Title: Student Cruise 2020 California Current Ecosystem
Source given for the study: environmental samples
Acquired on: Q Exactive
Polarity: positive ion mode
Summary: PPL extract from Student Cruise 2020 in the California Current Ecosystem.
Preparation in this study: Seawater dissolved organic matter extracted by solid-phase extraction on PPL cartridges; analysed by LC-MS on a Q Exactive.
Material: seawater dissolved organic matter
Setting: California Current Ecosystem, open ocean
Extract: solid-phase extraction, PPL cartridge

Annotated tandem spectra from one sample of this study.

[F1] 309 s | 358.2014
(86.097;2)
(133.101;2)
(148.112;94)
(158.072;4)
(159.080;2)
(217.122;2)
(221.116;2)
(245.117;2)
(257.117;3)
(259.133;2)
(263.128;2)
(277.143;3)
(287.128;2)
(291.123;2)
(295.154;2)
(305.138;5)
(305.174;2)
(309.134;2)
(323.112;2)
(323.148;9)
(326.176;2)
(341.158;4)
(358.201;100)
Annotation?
Not annotated.

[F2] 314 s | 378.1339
(156.044;2)
(157.053;3)
(158.060;74) "C10H8NO+"
(159.068;3)
(205.050;6) "C11H9O4+"
(220.073;11) "C12H12O4+•"
(330.076;10) "C20H12NO4+ (C2H8O lost)"
(331.084;2)
(332.124;2)
(342.243;2)
(343.154;2)
(345.100;2)
(346.107;7)
(348.087;8) "C20H14NO5+ (C2H6 lost)"
(360.121;8)
(361.166;2)
(363.110;3)
(378.134;100) "C22H20NO5+ precursor"
What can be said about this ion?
Ion formula C22H20NO5+; adduct and structure open. Estimated probability 0.96.

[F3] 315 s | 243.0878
(145.076;1)
(170.071;1)
(172.087;18) "C10H10N3+ (C2HNO2 lost)"
(174.103;1)
(190.097;1)
(198.066;3) "C11H8N3O+ (CH3NO lost)"
(200.082;3) "C11H10N3O+ (HNCO lost)"
(216.077;18) "C11H10N3O2+ (HCN lost)"
(218.092;2)
(243.088;100) "C12H11N4O2+ precursor"
Best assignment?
Neutral formula C12H10N4O2 ([M+H]+); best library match lumichrome, SMILES Cc1cc2nc3nc(O)nc(O)c3nc2cc1C. Belongs to Organoheterocyclic compounds > Pteridines and derivatives.

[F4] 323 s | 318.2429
(81.071;2) "C6H9+"
(93.070;2) "C7H9+"
(95.049;2) "C6H7O+"
(95.086;4) "C7H11+"
(97.065;2) "C6H9O+"
(99.044;2) "C5H7O2+"
(105.070;2) "C8H9+"
(107.086;2) "C8H11+"
(109.065;2) "C7H9O+"
(109.101;2) "C8H13+"
(119.086;2) "C9H11+"
(121.101;2) "C9H13+"
(123.081;2) "C8H11O+"
(133.101;2)
(145.101;2) "C11H13+"
(147.117;2) "C11H15+"
(149.096;2) "C10H13O+"
(159.092;2)
(159.117;3) "C12H15+"
(161.133;3) "C12H17+"
(173.133;4) "C13H17+"
(191.107;2) "C12H15O2+"
(201.164;2) "C15H21+"
(219.138;2) "C14H19O2+ (C6H13N lost)"
(221.154;5) "C14H21O2+ (C6H11N lost)"
(229.195;7) "C17H25+ (C3H7NO2 lost)"
(241.195;2)
(251.128;1)
(283.153;2)
(289.216;13) "C19H29O2+ (CH3N lost)"
(300.126;2)
(300.161;3)
(300.196;2)
(300.233;1) "C20H30NO+ (H2O lost)"
(301.216;2) "C20H29O2+ (NH3 lost)"
(318.243;100) "C20H32NO2+ precursor"
Which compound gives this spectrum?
Ion C20H32NO2+, likely [M+H]+ of C20H31NO2; structure open. Estimated probability 0.77.

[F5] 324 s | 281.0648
(143.073;13) "C10H9N+•"
(175.112;2)
(217.122;3)
(221.991;100) "C10H9BrN+ (C3H9N lost)"
(222.149;16)
(235.132;2)
(263.129;4)
(264.159;9)
(266.024;5)
(281.066;19) "C13H18BrN2+ precursor"
Annotation?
Ion formula C13H18BrN2+; adduct and structure open. Estimated probability 0.99.
Chance of each structure for C13H18BrN2 [M]+: 2-(5-bromo-1H-indol-3-yl)ethyl-trimethylazanium, C[N+](C)(C)CCc1c[nH]c2ccc(Br)cc12 (0.07) | C[N+](C)(C)CCc1c[nH]c2cc(Br)ccc12 (in silico) (0.06) | none of these (0.87)

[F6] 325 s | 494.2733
(83.049;2)
(87.045;5) "C4H7O2+"
(89.060;100) "C4H9O2+"
(95.049;2)
(100.076;22)
(107.026;88) "C4H8ClO+"
(117.091;3)
(121.065;5) "C8H9O+"
(133.086;74)
(135.080;2)
(147.080;2)
(151.052;65) "C6H12ClO2+"
(157.101;2)
(175.111;3)
(177.112;16) "C8H17O4+"
(195.078;35) "C8H16ClO3+"
(213.090;3)
(221.136;3)
(239.105;6) "C10H20ClO4+"
(363.158;2)
(395.143;2)
(395.186;2)
(413.153;2)
(433.218;2)
(441.194;4)
(450.190;4)
(459.151;5)
(459.203;3)
(477.175;5)
(477.241;14)
(494.273;7) "C20H45ClNO10+ precursor"
Best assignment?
Ion formula C20H45ClNO10+; adduct and structure open. Class: Organooxygen compounds. Estimated probability 0.99.

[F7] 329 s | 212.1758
(107.086;2)
(109.102;2)
(124.076;3)
(138.091;3)
(152.108;3)
(152.143;43) "C10H18N+ (CH4N2O lost)"
(170.154;100) "C10H20NO+ (CH2N2 lost)"
(180.102;3)
(212.176;74) "C11H22N3O+ precursor"
Best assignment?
Ion C11H22N3O+, likely [M+H]+ of C11H21N3O; structure open. Estimated probability 0.81.

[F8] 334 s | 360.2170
(79.055;2) "C6H7+"
(81.071;2) "C6H9+"
(91.055;3) "C7H7+"
(93.070;2) "C7H9+"
(94.066;2) "C6H8N+"
(95.050;4) "C6H7O+"
(95.086;3) "C7H11+"
(96.081;3) "C6H10N+"
(105.070;2) "C8H9+"
(107.086;3) "C8H11+"
(109.065;2) "C7H9O+"
(119.086;2) "C9H11+"
(120.081;3) "C8H10N+"
(123.080;3) "C8H11O+"
(124.076;16) "C7H10NO+"
(131.086;4) "C10H11+"
(133.101;3)
(135.081;3) "C9H11O+"
(143.086;3) "C11H11+"
(145.101;2) "C11H13+"
(146.097;3) "C10H12N+"
(149.096;4) "C10H13O+"
(157.102;2) "C12H13+"
(160.112;2) "C11H14N+"
(164.107;2) "C10H14NO+"
(246.186;2) "C16H24NO+"
(260.165;4) "C16H22NO2+"
(265.144;3) "C15H21O4+ (C6H9N lost)"
(298.200;7)
(307.154;4)
(324.195;10)
(325.127;2)
(325.164;6)
(342.171;2)
(342.206;36) "C21H28NO3+ (H2O lost)"
(360.216;100) "C21H30NO4+ precursor"
Annotation?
Ion formula C21H30NO4+; adduct and structure open. Estimated probability 1.00.

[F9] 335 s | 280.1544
(84.081;18) "C5H10N+"
(107.086;2)
(133.101;2)
(143.086;2)
(145.101;5) "C11H13+"
(157.101;6) "C12H13+"
(159.117;5) "C12H15+"
(160.075;3)
(160.112;6) "C11H14N+"
(185.096;6) "C13H13O+ (C2H9NO3 lost)"
(188.107;100) "C12H14NO+ (C3H8O3 lost)"
(202.123;22) "C13H16NO+ (C2H6O3 lost)"
(206.117;7) "C12H16NO2+ (C3H6O2 lost)"
(217.122;4) "C14H17O2+ (CH5NO2 lost)"
(220.132;3)
(230.118;5) "C14H16NO2+ (CH6O2 lost)"
(234.149;3)
(245.117;3)
(248.128;8)
(262.144;64) "C15H20NO3+ (H2O lost)"
(262.217;2)
(263.127;6)
(280.155;14) "C15H22NO4+ precursor"
What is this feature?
Ion formula C15H22NO4+; adduct and structure open. Estimated probability 1.00.

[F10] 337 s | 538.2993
(87.045;7) "C4H7O2+"
(89.060;100) "C4H9O2+"
(93.071;3)
(95.050;4)
(99.045;3)
(105.070;3)
(107.026;87) "C4H8ClO+"
(109.065;4)
(109.102;3)
(117.091;3)
(121.065;2)
(123.081;2)
(131.071;3)
(131.086;2)
(133.086;67)
(135.081;2)
(151.052;64) "C6H12ClO2+"
(159.081;2)
(159.118;2)
(174.092;3)
(175.097;2)
(177.112;18) "C8H17O4+"
(187.112;2)
(195.078;35) "C8H16ClO3+"
(221.138;3)
(239.106;5) "C10H20ClO4+"
(283.175;2)
(411.183;2)
(439.215;2)
(467.213;2)
(503.192;5)
(521.279;9)
(538.305;8) "C22H49ClNO11+ precursor"
What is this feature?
Ion C22H49ClNO11+, likely [M+NH4]+ of C22H45ClO11; structure open. Class: Organooxygen compounds. Estimated probability 0.95.
Chance of each structure for C22H45ClO11 [M+NH4]+: OCCOCCOCCOCCOCCOCCOCCOCCOCCOCCOCCCl (0.46) | none of these (0.54)

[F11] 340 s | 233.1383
(83.050;21) "C5H7O+"
(97.065;15) "C6H9O+"
(101.060;9) "C5H9O2+"
(105.070;4)
(107.086;2)
(111.044;100) "C6H7O2+"
(113.060;2)
(115.076;86) "C6H11O2+"
(117.070;3)
(119.086;3)
(123.081;4)
(129.055;61) "C6H9O3+"
(131.086;4) "C10H11+"
(143.070;92) "C7H11O3+ (C4H10O2 lost)"
(145.065;2)
(145.101;4)
(147.055;7)
(147.065;3)
(151.075;9) "C9H11O2+ (C2H10O3 lost)"
(159.117;5)
(161.081;97) "C7H13O4+ (C4H8O lost)"
(170.039;3)
(173.096;7)
(173.131;3)
(177.053;2)
(187.111;6)
(188.106;2)
(191.105;3)
(199.996;4)
(201.004;7)
(202.981;2)
(205.121;4)
(215.104;5)
(216.025;2)
(216.100;2)
(218.006;14)
Best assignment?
Ion C11H21O5+, likely [M+H]+ of C11H20O5; structure open. Class: Hydroxy acids and derivatives. Estimated probability 0.97.
Chance of each structure for C11H20O5 [M+H]+: 6-O-(4-hydroxybutyl) 1-O-methyl hexanedioate, COC(=O)CCCCC(=O)OCCCCO (0.15) | 7-(4-hydroxybutoxy)-7-oxoheptanoic acid, O=C(O)CCCCCC(=O)OCCCCO (0.09) | 7-(3-hydroxybutoxy)-7-oxoheptanoic acid, CC(O)CCOC(=O)CCCCCC(=O)O (0.04) | none of these (0.72)

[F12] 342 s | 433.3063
(79.055;2) "C6H7+"
(80.050;2) "C5H6N+"
(81.071;2) "C6H9+"
(82.066;2) "C5H8N+"
(84.081;1) "C5H10N+"
(91.055;2) "C7H7+"
(93.070;3) "C7H9+"
(95.086;3) "C7H11+"
(105.070;4) "C8H9+"
(107.086;4) "C8H11+"
(110.097;6) "C7H12N+"
(119.086;3) "C9H11+"
(121.102;3) "C9H13+"
(124.112;3) "C8H14N+"
(133.101;3)
(138.091;2) "C8H12NO+"
(143.086;1) "C11H11+"
(145.101;2) "C11H13+"
(149.096;2) "C10H13O+"
(150.128;6) "C10H16N+"
(156.102;6) "C8H14NO2+"
(159.117;1) "C12H15+"
(161.096;2) "C11H13O+"
(161.132;5) "C12H17+"
(170.118;11) "C9H16NO2+"
(178.123;1) "C11H16NO+"
(185.133;2) "C14H17+"
(194.118;2) "C11H16NO2+"
(196.133;5) "C11H18NO2+"
(203.143;4) "C14H19O+"
(214.144;2) "C11H20NO3+"
(220.170;1) "C14H22NO+"
(222.149;1) "C13H20NO2+"
(415.296;26) "C25H39N2O3+ (H2O lost)"
(416.279;2) "C25H38NO4+ (NH3 lost)"
(433.307;100) "C25H41N2O4+ precursor"
What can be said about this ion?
Ion C25H41N2O4+, likely [M+H]+ of C25H40N2O4; structure open. Estimated probability 0.81.

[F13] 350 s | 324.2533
(81.070;1) "C6H9+"
(84.081;2) "C5H10N+"
(93.070;1) "C7H9+"
(95.086;1) "C7H11+"
(96.081;1) "C6H10N+"
(105.070;1) "C8H9+"
(107.086;2) "C8H11+"
(108.081;1) "C7H10N+"
(119.086;1) "C9H11+"
(124.112;1) "C8H14N+"
(135.081;1) "C9H11O+"
(159.117;1) "C12H15+"
(161.096;1) "C11H13O+"
(173.096;1) "C12H13O+"
(178.159;4) "C12H20N+"
(192.137;1)
(201.128;1)
(224.164;4) "C13H22NO2+"
(229.123;1)
(242.175;12) "C13H24NO3+ (C6H10 lost)"
(243.138;2)
(246.114;1)
(261.148;2)
(264.124;1)
(264.196;1) "C16H26NO2+ (C3H8O lost)"
(271.133;1)
(289.144;4)
(292.118;1)
(292.154;1)
(292.227;1)
(306.138;1)
(306.172;2)
(306.243;13) "C19H32NO2+ (H2O lost)"
(307.118;1)
(307.154;6)
(324.253;100) "C19H34NO3+ precursor"
Identity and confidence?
Ion formula C19H34NO3+; adduct and structure open. Estimated probability 1.00.

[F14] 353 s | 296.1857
(100.076;3)
(119.086;2)
(123.081;2)
(137.096;99) "C9H13O+"
(145.086;6) "C7H13O3+"
(190.122;3)
(211.133;100) "C12H19O3+ (C4H7NO lost)"
(218.117;2)
(232.135;2)
(233.117;2)
(236.128;3)
(261.113;3)
(261.148;4)
(264.124;5)
(264.160;2)
(278.140;5)
(279.123;5)
(279.159;4)
(296.186;18) "C16H26NO4+ precursor"
What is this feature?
Ion formula C16H26NO4+; adduct and structure open. Estimated probability 1.00.

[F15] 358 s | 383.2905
(83.050;2) "C5H7O+"
(93.071;2) "C7H9+"
(97.065;1) "C6H9O+"
(105.070;2) "C8H9+"
(109.065;1) "C7H9O+"
(112.076;2) "C6H10NO+"
(119.086;2) "C9H11+"
(121.101;2) "C9H13+"
(123.081;1) "C8H11O+"
(131.086;1) "C10H11+"
(133.101;2)
(145.101;2) "C11H13+"
(149.096;1) "C10H13O+"
(154.123;2) "C9H16NO+"
(168.138;12) "C10H18NO+"
(171.117;2) "C13H15+"
(175.112;1) "C12H15O+"
(198.149;24) "C11H20NO2+"
(203.107;1) "C13H15O2+"
(213.128;1)
(217.123;1)
(227.144;2)
(248.200;2)
(265.227;5)
(287.128;2)
(302.146;2)
(306.140;1)
(315.159;2)
(320.156;2)
(330.141;2)
(347.270;3) "C21H35N2O2+ (2 H2O lost)"
(348.152;4)
(365.280;23) "C21H37N2O3+ (H2O lost)"
(366.158;5)
(366.198;1)
(383.291;100) "C21H39N2O4+ precursor"
What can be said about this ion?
Ion C21H39N2O4+, likely [M+H]+ of C21H38N2O4; structure open. Estimated probability 0.83.

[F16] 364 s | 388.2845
(79.055;1) "C6H7+"
(81.070;1) "C6H9+"
(91.055;1) "C7H7+"
(93.070;1) "C7H9+"
(95.086;1) "C7H11+"
(105.070;1) "C8H9+"
(107.086;2) "C8H11+"
(109.066;1) "C7H9O+"
(110.097;1) "C7H12N+"
(112.112;6) "C7H14N+"
(119.086;1) "C9H11+"
(131.086;1) "C10H11+"
(133.101;1)
(138.128;2) "C9H16N+"
(145.101;1) "C11H13+"
(150.127;1) "C10H16N+"
(152.143;1) "C10H18N+"
(157.101;1) "C12H13+"
(159.117;1) "C12H15+"
(164.144;1) "C11H18N+"
(166.159;1) "C11H20N+"
(178.159;1) "C12H20N+"
(190.160;1) "C13H20N+"
(192.175;1) "C13H22N+"
(275.128;1)
(293.139;1)
(307.153;1)
(321.134;1)
(326.284;3) "C23H36N+ (CH2O3 lost)"
(335.149;1)
(339.144;1)
(344.295;1) "C23H38NO+ (CO2 lost)"
(353.162;2)
(370.275;3) "C24H36NO2+ (H2O lost)"
(371.168;1)
(388.287;100) "C24H38NO3+ precursor"
Identity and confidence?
Ion formula C24H38NO3+; adduct and structure open. Estimated probability 0.99.

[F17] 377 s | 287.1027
(95.086;2)
(99.081;8)
(113.096;11)
(139.112;3)
(157.122;14)
(179.060;10) "C12H7N2+"
(181.076;5)
(211.087;15) "C13H11N2O+ (C2H4O3 lost)"
(213.066;3)
(227.081;3)
(255.076;100) "C14H11N2O3+ (CH4O lost)"
(269.154;2)
(287.102;69) "C15H15N2O4+ precursor"
Best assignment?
Ion C15H15N2O4+, likely [M+H]+ of C15H14N2O4; structure open. Class: Harmala alkaloids. Estimated probability 0.87.
Chance of each structure for C15H14N2O4 [M+H]+: COC(OC)c1nc(C(=O)O)cc2c1[nH]c1ccccc12 (in silico) (0.19) | none of these (0.81)

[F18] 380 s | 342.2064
(81.071;3) "C6H9+"
(91.055;3) "C7H7+"
(95.050;3) "C6H7O+"
(96.081;3) "C6H10N+"
(105.070;2) "C8H9+"
(107.086;2) "C8H11+"
(119.086;2) "C9H11+"
(124.076;16) "C7H10NO+"
(131.086;4) "C10H11+"
(133.101;2)
(143.085;2) "C11H11+"
(145.101;3) "C11H13+"
(154.122;2) "C9H16NO+"
(159.117;3) "C12H15+"
(173.133;3) "C13H17+"
(201.128;3) "C14H17O+"
(219.138;2) "C14H19O2+"
(229.122;3) "C15H17O2+"
(233.153;3)
(243.138;3) "C16H19O2+ (C5H9NO lost)"
(247.133;5) "C15H19O3+ (C6H9N lost)"
(260.164;5)
(261.148;6)
(265.143;2)
(275.128;4)
(279.122;2)
(279.158;6)
(289.143;5)
(293.138;5)
(307.117;3)
(307.153;14)
(310.165;2)
(324.193;7)
(325.127;3)
(325.164;10)
(342.206;100) "C21H28NO3+ precursor"
What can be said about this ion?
Ion formula C21H28NO3+; adduct and structure open. Estimated probability 0.98.
